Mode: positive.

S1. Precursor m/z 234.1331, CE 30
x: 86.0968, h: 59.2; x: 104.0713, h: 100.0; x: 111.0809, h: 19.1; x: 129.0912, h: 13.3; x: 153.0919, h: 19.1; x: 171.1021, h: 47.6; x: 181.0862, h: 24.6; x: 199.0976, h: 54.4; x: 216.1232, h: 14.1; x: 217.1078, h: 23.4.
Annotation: The ion is C10H20NO5+. It comes off at 7.2 min.
Fragment ions: 217.1078: C10H17O5+; 216.1232: C10H18NO4+; 199.0976: C10H15O4+; 181.0862: C10H13O3+; 171.1021: C9H15O3+; 153.0919: C9H13O2+; 129.0912: C7H13O2+; 111.0809: C7H11O+

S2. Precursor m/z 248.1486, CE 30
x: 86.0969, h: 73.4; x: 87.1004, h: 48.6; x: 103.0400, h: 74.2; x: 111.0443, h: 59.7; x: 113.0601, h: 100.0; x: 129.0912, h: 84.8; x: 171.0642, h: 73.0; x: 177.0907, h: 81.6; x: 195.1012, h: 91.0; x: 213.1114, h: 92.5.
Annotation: The ion is C11H22NO5+. It comes off at 7.3 min.
Fragment ions: 177.0907: C11H13O2+; 129.0912: C7H13O2+; 113.0601: C6H9O2+; 111.0443: C6H7O2+; 103.0400: C4H7O3+

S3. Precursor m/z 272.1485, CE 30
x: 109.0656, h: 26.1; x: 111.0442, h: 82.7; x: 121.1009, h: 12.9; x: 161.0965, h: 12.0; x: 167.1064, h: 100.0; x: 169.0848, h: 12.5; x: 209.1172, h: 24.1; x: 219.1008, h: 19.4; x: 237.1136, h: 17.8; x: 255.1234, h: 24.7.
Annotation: C13H22NO5+; most likely C13H18O5 as [M+NH4]+. No structure assigned. It comes off at 7.3 min.
Fragment ions: 255.1234: C13H19O5+; 237.1136: C13H17O4+; 209.1172: C12H17O3+; 167.1064: C10H15O2+; 161.0965: C11H13O+; 121.1009: C9H13+; 111.0442: C6H7O2+; 109.0656: C7H9O+

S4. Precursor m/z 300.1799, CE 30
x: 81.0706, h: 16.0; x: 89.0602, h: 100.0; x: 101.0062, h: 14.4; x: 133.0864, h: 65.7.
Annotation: The ion is C15H26NO5+. It comes off at 7.3 min.
Fragment ions: 133.0864: C6H13O3+; 89.0602: C4H9O2+; 81.0706: C6H9+

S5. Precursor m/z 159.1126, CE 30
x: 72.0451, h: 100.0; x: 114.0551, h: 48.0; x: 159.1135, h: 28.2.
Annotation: The ion is C7H15N2O2+. It comes off at 7.3 min.
Fragment ions: 159.1135: precursor; 114.0551: C5H8NO2+; 72.0451: C3H6NO+

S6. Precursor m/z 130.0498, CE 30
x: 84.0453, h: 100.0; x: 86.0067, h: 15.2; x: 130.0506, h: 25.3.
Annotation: The ion is C5H8NO3+. It comes off at 7.3 min.
Chance of each structure: 0.30 glutamic acid, NC(CCC(=O)O)C(=O)O as [M+H-H2O]+; 0.18 Pyroglutamic acid, O=C1CCC(C(=O)O)N1 as [M+H]+; 0.06 4-hydroxy-2,3-dihydro-1H-pyrrole-2-carboxylic acid, O=C(O)C1CC(O)=CN1 as [M+H]+; 0.03 1-formylazetidine-2-carboxylic acid, O=CN1CCC1C(=O)O as [M+H]+; 0.43 something else
Fragment ions: 130.0506: precursor; 84.0453: C4H6NO+

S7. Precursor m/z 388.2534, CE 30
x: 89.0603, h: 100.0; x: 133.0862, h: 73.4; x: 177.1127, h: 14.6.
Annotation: C16H34O9, seen as [M+NH4]+; assigned to Octaethylene glycol, OCCOCCOCCOCCOCCOCCOCCOCCO. It comes off at 7.4 min.
Chance of each structure for C16H34O9 [M+NH4]+: 0.91 Octaethylene glycol, OCCOCCOCCOCCOCCOCCOCCOCCO; 0.09 something else
Fragment ions: 177.1127: C8H17O4+ (*CCOCCOCCOCCO); 133.0862: C6H13O3+ (*CCOCCOCCO); 89.0603: C4H9O2+ (*CCOCCO)

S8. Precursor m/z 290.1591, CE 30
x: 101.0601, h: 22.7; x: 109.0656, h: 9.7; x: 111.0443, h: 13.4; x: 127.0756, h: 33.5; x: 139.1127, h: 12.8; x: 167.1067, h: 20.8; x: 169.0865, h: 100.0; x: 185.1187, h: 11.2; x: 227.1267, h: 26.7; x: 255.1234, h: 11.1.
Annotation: C13H24NO6+; most likely C13H20O6 as [M+NH4]+. No structure assigned. It comes off at 7.4 min.
Chance of each structure for C13H20O6 [M+NH4]+: 0.05 6,8-dioxotridecanedioic acid, O=C(O)CCCCC(=O)CC(=O)CCCCC(=O)O; 0.03 CCC1CC(=O)OC(C)CC(=O)OC(C)CC(=O)O1; 0.03 CC(C)(CC(=O)CC(=O)CC(C)(C)C(=O)O)C(=O)O (in silico); 0.89 something else
Fragment ions: 255.1234: C13H19O5+; 185.1187: C10H17O3+; 169.0865: C9H13O3+; 167.1067: C10H15O2+; 139.1127: C9H15O+; 127.0756: C7H11O2+; 111.0443: C6H7O2+; 109.0656: C7H9O+; 101.0601: C5H9O2+

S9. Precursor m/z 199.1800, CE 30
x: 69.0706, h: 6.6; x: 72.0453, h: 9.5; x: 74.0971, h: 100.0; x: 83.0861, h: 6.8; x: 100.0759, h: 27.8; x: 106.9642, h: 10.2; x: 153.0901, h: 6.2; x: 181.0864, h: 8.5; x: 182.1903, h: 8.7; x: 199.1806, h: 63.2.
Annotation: C11H23N2O+; most likely C11H22N2O as [M+H]+. No structure assigned. Likely class: Organic carbonic acids and derivatives. It comes off at 7.4 min.
Chance of each structure for C11H22N2O [M+H]+: 0.16 3-cyclohexyl-1,1-diethylurea, CCN(CC)C(=O)NC1CCCCC1; 0.84 something else
Fragment ions: 199.1806: precursor; 100.0759: C5H10NO+; 83.0861: C6H11+; 74.0971: C4H12N+; 72.0453: C3H6NO+; 69.0706: C5H9+

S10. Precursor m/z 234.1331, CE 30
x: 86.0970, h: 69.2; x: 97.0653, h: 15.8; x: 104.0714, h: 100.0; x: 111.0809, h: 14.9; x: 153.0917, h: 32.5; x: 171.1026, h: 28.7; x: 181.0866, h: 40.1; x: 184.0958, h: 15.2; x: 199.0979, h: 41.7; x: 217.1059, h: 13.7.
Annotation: The ion is C10H20NO5+. It comes off at 7.4 min.
Fragment ions: 199.0979: C10H15O4+; 181.0866: C10H13O3+; 171.1026: C9H15O3+; 153.0917: C9H13O2+; 111.0809: C7H11O+; 97.0653: C6H9O+

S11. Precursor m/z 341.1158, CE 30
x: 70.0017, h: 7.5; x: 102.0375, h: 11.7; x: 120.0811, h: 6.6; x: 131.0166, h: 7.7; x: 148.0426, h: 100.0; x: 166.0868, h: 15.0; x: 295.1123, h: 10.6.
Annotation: C15H21N2O5S+; most likely C15H20N2O5S as [M+H]+. No structure assigned. It comes off at 7.5 min.
Chance of each structure for C15H20N2O5S [M+H]+: 0.07 CC(NC(CS)C(=O)O)C(=O)NC(Cc1ccccc1)C(=O)O (in silico); 0.06 CC(NC(CS)C(=O)NC(Cc1ccccc1)C(=O)O)C(=O)O (in silico); 0.87 something else
Fragment ions: 295.1123: C14H19N2O3S+; 166.0868: C9H12NO2+; 148.0426: C5H10NO2S+; 131.0166: C5H7O2S+; 120.0811: C8H10N+; 102.0375: C4H8NS+

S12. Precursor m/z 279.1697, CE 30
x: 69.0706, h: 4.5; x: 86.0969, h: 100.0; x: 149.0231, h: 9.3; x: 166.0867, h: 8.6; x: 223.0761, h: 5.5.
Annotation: C15H23N2O3+; most likely C15H22N2O3 as [M+H]+. No structure assigned. It comes off at 7.6 min.
Chance of each structure for C15H22N2O3 [M+H]+: 0.17 H-Ile-Phe, CCC(C)C(N)C(=O)NC(Cc1ccccc1)C(=O)O; 0.06 H-Leu-Phe-OH, CC(C)CC(N)C(=O)NC(Cc1ccccc1)C(=O)O; 0.77 something else
Fragment ions: 166.0867: C9H12NO2+; 149.0231: C8H5O3+; 86.0969: C5H12N+; 69.0706: C5H9+

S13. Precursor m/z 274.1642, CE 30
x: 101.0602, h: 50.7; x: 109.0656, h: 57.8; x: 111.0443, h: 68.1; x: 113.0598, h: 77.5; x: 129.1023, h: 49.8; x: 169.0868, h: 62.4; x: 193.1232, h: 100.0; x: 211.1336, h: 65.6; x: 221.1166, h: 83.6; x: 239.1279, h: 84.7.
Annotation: The ion is C13H24NO5+. It comes off at 7.6 min.
Fragment ions: 239.1279: C13H19O4+; 211.1336: C12H19O3+; 193.1232: C12H17O2+; 169.0868: C9H13O3+; 113.0598: C6H9O2+; 111.0443: C6H7O2+; 109.0656: C7H9O+; 101.0602: C5H9O2+

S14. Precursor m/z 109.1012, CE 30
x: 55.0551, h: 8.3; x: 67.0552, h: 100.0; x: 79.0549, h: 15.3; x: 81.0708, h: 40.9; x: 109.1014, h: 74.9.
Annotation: The ion is C8H13+. It comes off at 7.8 min.
Fragment ions: 109.1014: precursor; 81.0708: C6H9+; 79.0549: C6H7+; 67.0552: C5H7+; 55.0551: C4H7+

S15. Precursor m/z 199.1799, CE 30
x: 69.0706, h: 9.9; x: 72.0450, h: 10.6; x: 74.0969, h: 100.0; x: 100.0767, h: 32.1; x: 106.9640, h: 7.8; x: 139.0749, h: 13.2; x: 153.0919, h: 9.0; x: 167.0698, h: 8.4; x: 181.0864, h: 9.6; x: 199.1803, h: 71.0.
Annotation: C11H23N2O+; most likely C11H22N2O as [M+H]+. No structure assigned. It comes off at 7.8 min.
Chance of each structure for C11H22N2O [M+H]+: 0.42 3-cyclohexyl-1,1-diethylurea, CCN(CC)C(=O)NC1CCCCC1; 0.06 3-(cyclopentylmethyl)-1,1-diethylurea, CCN(CC)C(=O)NCC1CCCC1; 0.52 something else
Fragment ions: 199.1803: precursor; 100.0767: C5H10NO+; 74.0969: C4H12N+; 72.0450: C3H6NO+; 69.0706: C5H9+

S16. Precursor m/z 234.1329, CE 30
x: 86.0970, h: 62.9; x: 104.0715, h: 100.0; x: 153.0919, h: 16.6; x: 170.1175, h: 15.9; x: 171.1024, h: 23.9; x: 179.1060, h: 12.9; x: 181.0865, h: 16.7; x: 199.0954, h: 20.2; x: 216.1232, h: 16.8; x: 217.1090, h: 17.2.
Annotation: The ion is C10H20NO5+. It comes off at 7.8 min.
Fragment ions: 216.1232: C10H18NO4+; 181.0865: C10H13O3+; 171.1024: C9H15O3+; 170.1175: C9H16NO2+; 153.0919: C9H13O2+

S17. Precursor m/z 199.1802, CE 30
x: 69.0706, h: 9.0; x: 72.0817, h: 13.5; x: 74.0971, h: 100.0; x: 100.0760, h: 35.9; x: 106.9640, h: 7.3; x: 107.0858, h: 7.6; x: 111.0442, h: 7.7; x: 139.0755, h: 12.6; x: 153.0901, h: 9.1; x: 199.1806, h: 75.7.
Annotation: C11H23N2O+; most likely C11H22N2O as [M+H]+. No structure assigned. Likely class: Organic carbonic acids and derivatives. It comes off at 7.9 min.
Chance of each structure for C11H22N2O [M+H]+: 0.42 3-cyclohexyl-1,1-diethylurea, CCN(CC)C(=O)NC1CCCCC1; 0.06 3-(cyclopentylmethyl)-1,1-diethylurea, CCN(CC)C(=O)NCC1CCCC1; 0.52 something else
Fragment ions: 199.1806: precursor; 107.0858: C8H11+; 100.0760: C5H10NO+; 74.0971: C4H12N+; 72.0817: C4H10N+; 69.0706: C5H9+

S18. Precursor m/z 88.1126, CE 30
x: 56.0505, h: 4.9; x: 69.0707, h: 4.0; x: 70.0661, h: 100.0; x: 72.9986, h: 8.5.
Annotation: No annotation. It comes off at 8.0 min.

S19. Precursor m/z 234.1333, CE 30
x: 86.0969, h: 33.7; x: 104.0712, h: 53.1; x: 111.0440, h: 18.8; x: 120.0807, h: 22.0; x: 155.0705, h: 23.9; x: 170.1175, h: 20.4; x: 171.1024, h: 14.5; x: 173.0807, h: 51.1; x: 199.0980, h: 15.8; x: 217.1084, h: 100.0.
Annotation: The ion is C10H20NO5+. It comes off at 8.0 min.
Fragment ions: 217.1084: C10H17O5+; 199.0980: C10H15O4+; 173.0807: C8H13O4+; 171.1024: C9H15O3+; 170.1175: C9H16NO2+; 155.0705: C8H11O3+; 111.0440: C6H7O2+

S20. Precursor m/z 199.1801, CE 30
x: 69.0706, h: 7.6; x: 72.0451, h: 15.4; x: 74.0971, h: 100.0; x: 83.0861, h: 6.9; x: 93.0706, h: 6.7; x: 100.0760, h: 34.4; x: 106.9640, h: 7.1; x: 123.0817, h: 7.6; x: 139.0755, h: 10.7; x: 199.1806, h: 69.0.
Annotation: C11H23N2O+; most likely C11H22N2O as [M+H]+. No structure assigned. It comes off at 8.1 min.
Chance of each structure for C11H22N2O [M+H]+: 0.17 3-cyclohexyl-1,1-diethylurea, CCN(CC)C(=O)NC1CCCCC1; 0.83 something else
Fragment ions: 199.1806: precursor; 100.0760: C5H10NO+; 93.0706: C7H9+; 83.0861: C6H11+; 74.0971: C4H12N+; 72.0451: C3H6NO+; 69.0706: C5H9+

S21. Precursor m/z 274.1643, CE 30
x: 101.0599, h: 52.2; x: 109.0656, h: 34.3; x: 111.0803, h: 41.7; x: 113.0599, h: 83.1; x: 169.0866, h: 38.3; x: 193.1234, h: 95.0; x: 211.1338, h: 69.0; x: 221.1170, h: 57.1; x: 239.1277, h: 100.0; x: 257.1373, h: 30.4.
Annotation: C13H24NO5+; most likely C13H20O5 as [M+NH4]+. No structure assigned. It comes off at 8.2 min.
Chance of each structure for C13H20O5 [M+NH4]+: 0.37 CC1CC(C)(C2OC(=O)C(C)C(O)C2C)OC1=O; 0.08 CC(=O)C1(C)CC2(O)CC(C)(C(C)=O)OC2(C)O1; 0.55 something else
Fragment ions: 239.1277: C13H19O4+; 221.1170: C13H17O3+; 211.1338: C12H19O3+; 193.1234: C12H17O2+; 169.0866: C9H13O3+; 113.0599: C6H9O2+; 111.0803: C7H11O+; 109.0656: C7H9O+; 101.0599: C5H9O2+

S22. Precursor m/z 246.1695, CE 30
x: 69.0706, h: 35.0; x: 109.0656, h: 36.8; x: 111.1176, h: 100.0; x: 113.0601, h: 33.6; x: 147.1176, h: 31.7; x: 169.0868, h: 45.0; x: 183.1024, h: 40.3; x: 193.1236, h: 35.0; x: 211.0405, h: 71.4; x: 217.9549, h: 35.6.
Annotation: The ion is C12H24NO4+. It comes off at 8.2 min.
Fragment ions: 193.1236: C12H17O2+; 183.1024: C10H15O3+; 169.0868: C9H13O3+; 147.1176: C11H15+; 113.0601: C6H9O2+; 111.1176: C8H15+; 109.0656: C7H9O+; 69.0706: C5H9+

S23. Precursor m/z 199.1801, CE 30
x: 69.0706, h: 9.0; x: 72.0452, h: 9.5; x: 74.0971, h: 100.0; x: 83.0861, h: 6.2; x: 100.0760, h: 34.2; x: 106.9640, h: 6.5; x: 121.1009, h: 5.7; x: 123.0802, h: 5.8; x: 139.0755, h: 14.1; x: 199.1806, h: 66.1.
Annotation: C11H23N2O+; most likely C11H22N2O as [M+H]+. No structure assigned. It comes off at 8.3 min.
Chance of each structure for C11H22N2O [M+H]+: 0.42 3-cyclohexyl-1,1-diethylurea, CCN(CC)C(=O)NC1CCCCC1; 0.06 3-(cyclopentylmethyl)-1,1-diethylurea, CCN(CC)C(=O)NCC1CCCC1; 0.52 something else
Fragment ions: 199.1806: precursor; 121.1009: C9H13+; 100.0760: C5H10NO+; 83.0861: C6H11+; 74.0971: C4H12N+; 72.0452: C3H6NO+; 69.0706: C5H9+

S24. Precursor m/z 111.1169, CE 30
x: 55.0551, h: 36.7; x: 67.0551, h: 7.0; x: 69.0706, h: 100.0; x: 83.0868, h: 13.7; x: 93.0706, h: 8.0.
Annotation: The ion is C8H15+. It comes off at 8.3 min.
Fragment ions: 83.0868: C6H11+; 69.0706: C5H9+; 67.0551: C5H7+; 55.0551: C4H7+

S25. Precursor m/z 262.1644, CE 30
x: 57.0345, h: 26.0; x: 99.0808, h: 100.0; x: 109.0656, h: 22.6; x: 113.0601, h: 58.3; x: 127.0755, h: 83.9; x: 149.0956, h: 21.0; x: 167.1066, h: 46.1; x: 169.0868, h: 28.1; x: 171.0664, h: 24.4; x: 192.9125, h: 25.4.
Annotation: C12H24NO5+; most likely C12H20O5 as [M+NH4]+. No structure assigned. It comes off at 8.3 min.
Fragment ions: 169.0868: C9H13O3+; 167.1066: C10H15O2+; 127.0755: C7H11O2+; 113.0601: C6H9O2+; 109.0656: C7H9O+; 99.0808: C6H11O+; 57.0345: C3H5O+

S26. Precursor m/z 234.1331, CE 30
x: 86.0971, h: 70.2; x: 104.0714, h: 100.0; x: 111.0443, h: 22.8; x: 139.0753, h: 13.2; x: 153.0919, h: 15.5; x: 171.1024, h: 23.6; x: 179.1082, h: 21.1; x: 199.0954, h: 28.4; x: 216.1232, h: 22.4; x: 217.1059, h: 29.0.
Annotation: The ion is C10H20NO5+. It comes off at 8.3 min.
Fragment ions: 216.1232: C10H18NO4+; 171.1024: C9H15O3+; 153.0919: C9H13O2+; 139.0753: C8H11O2+; 111.0443: C6H7O2+

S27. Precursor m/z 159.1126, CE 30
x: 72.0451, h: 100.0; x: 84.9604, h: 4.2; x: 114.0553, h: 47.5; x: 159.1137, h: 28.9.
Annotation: The ion is C7H15N2O2+. It comes off at 8.4 min.
Fragment ions: 159.1137: precursor; 114.0553: C5H8NO2+; 72.0451: C3H6NO+

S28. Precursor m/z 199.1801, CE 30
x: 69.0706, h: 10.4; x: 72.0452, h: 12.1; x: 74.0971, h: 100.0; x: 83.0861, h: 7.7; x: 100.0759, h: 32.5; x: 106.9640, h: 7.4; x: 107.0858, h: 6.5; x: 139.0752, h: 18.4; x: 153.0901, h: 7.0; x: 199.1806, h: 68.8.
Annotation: C11H23N2O+; most likely C11H22N2O as [M+H]+. No structure assigned. Likely class: Organic carbonic acids and derivatives. It comes off at 8.5 min.
Chance of each structure for C11H22N2O [M+H]+: 0.42 3-cyclohexyl-1,1-diethylurea, CCN(CC)C(=O)NC1CCCCC1; 0.06 3-(cyclopentylmethyl)-1,1-diethylurea, CCN(CC)C(=O)NCC1CCCC1; 0.52 something else
Fragment ions: 199.1806: precursor; 107.0858: C8H11+; 100.0759: C5H10NO+; 83.0861: C6H11+; 74.0971: C4H12N+; 72.0452: C3H6NO+; 69.0706: C5H9+

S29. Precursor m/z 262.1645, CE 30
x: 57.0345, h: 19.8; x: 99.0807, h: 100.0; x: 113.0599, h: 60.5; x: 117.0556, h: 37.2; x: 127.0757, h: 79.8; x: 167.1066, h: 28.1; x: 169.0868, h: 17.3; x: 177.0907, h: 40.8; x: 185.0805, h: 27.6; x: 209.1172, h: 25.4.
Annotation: C12H24NO5+; most likely C12H20O5 as [M+NH4]+. No structure assigned. It comes off at 8.5 min.
Fragment ions: 209.1172: C12H17O3+; 185.0805: C9H13O4+; 177.0907: C11H13O2+; 169.0868: C9H13O3+; 167.1066: C10H15O2+; 127.0757: C7H11O2+; 117.0556: C5H9O3+; 113.0599: C6H9O2+; 99.0807: C6H11O+; 57.0345: C3H5O+

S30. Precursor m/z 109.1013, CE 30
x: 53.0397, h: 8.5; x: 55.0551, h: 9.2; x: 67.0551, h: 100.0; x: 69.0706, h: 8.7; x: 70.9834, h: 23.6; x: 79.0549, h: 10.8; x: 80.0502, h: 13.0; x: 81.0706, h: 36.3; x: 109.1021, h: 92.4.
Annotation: The ion is C8H13+. It comes off at 8.5 min.
Fragment ions: 109.1021: precursor; 81.0706: C6H9+; 79.0549: C6H7+; 69.0706: C5H9+; 67.0551: C5H7+; 55.0551: C4H7+; 53.0397: C4H5+

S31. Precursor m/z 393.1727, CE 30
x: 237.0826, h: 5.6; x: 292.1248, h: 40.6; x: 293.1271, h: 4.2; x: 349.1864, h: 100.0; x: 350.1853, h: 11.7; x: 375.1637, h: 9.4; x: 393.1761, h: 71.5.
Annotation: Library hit: Sparfloxacin; C19H22F2N4O3; [M+H]+; CC1CN(c2c(F)c(N)c3c(=O)c(C(=O)O)cn(C4CC4)c3c2F)CC(C)N1. It comes off at 8.5 min.
Fragment ions: 393.1761: precursor; 375.1637: C19H21F2N4O2+; 292.1248: C18H15FN3+

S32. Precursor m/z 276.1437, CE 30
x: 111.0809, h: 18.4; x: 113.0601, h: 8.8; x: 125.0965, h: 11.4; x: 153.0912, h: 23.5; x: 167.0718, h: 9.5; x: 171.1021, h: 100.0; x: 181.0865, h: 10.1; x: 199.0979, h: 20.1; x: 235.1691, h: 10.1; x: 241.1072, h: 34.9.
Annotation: C12H22NO6+; most likely C12H18O6 as [M+NH4]+. No structure assigned. It comes off at 8.5 min.
Fragment ions: 241.1072: C12H17O5+; 199.0979: C10H15O4+; 181.0865: C10H13O3+; 171.1021: C9H15O3+; 167.0718: C9H11O3+; 153.0912: C9H13O2+; 125.0965: C8H13O+; 113.0601: C6H9O2+; 111.0809: C7H11O+

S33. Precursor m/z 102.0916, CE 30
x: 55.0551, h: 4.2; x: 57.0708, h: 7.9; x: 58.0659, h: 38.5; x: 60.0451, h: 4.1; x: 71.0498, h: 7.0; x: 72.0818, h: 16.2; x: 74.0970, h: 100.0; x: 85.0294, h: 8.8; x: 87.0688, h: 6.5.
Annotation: The ion is C5H12NO+. It comes off at 8.6 min.
Fragment ions: 74.0970: C4H12N+; 72.0818: C4H10N+; 71.0498: C4H7O+; 60.0451: C2H6NO+; 58.0659: C3H8N+; 57.0708: C4H9+; 55.0551: C4H7+

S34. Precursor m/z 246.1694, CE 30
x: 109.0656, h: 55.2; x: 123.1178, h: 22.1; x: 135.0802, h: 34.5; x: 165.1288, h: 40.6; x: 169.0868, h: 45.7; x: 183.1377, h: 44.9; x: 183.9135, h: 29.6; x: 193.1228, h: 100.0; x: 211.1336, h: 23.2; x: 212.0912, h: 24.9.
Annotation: C12H24NO4+; most likely C12H20O4 as [M+NH4]+. No structure assigned. It comes off at 8.6 min.
Fragment ions: 211.1336: C12H19O3+; 193.1228: C12H17O2+; 183.1377: C11H19O2+; 169.0868: C9H13O3+; 165.1288: C11H17O+; 135.0802: C9H11O+; 123.1178: C9H15+; 109.0656: C7H9O+

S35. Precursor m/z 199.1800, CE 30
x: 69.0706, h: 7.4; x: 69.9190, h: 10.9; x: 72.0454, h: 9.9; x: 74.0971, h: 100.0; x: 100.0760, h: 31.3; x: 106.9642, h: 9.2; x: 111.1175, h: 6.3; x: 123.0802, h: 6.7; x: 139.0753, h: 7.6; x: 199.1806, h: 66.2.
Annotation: C11H23N2O+; most likely C11H22N2O as [M+H]+. No structure assigned. It comes off at 8.6 min.
Chance of each structure for C11H22N2O [M+H]+: 0.16 3-cyclohexyl-1,1-diethylurea, CCN(CC)C(=O)NC1CCCCC1; 0.84 something else
Fragment ions: 199.1806: precursor; 111.1175: C8H15+; 100.0760: C5H10NO+; 74.0971: C4H12N+; 72.0454: C3H6NO+; 69.0706: C5H9+

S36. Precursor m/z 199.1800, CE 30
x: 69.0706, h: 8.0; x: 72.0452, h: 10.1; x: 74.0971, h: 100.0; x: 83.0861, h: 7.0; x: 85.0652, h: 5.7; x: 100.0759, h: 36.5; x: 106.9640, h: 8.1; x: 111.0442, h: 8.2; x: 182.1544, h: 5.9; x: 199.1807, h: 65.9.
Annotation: C11H23N2O+; most likely C11H22N2O as [M+H]+. No structure assigned. It comes off at 8.8 min.
Chance of each structure for C11H22N2O [M+H]+: 0.16 3-cyclohexyl-1,1-diethylurea, CCN(CC)C(=O)NC1CCCCC1; 0.84 something else
Fragment ions: 199.1807: precursor; 182.1544: C11H20NO+; 100.0759: C5H10NO+; 85.0652: C5H9O+; 83.0861: C6H11+; 74.0971: C4H12N+; 72.0452: C3H6NO+; 69.0706: C5H9+

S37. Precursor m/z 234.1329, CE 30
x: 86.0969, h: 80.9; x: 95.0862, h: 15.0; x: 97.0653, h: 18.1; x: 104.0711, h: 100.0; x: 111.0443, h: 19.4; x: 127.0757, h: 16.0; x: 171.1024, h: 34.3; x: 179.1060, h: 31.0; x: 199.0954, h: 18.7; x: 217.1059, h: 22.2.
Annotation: The ion is C10H20NO5+. It comes off at 8.9 min.
Fragment ions: 171.1024: C9H15O3+; 127.0757: C7H11O2+; 111.0443: C6H7O2+; 97.0653: C6H9O+; 95.0862: C7H11+

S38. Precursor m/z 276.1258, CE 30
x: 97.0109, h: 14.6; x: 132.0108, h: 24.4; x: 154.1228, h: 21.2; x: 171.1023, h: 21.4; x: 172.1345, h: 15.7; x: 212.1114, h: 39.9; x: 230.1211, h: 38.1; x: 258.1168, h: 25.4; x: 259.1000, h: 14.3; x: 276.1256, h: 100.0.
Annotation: Not annotated. It comes off at 9.0 min.

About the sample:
Species: Homo sapiens
Acquired on: Agilent 6545 QTOF
Extract: 80% methanol
Strain: MDA-MB-231
Genotype: control (empty vector)
Material: breast cancer cells
Run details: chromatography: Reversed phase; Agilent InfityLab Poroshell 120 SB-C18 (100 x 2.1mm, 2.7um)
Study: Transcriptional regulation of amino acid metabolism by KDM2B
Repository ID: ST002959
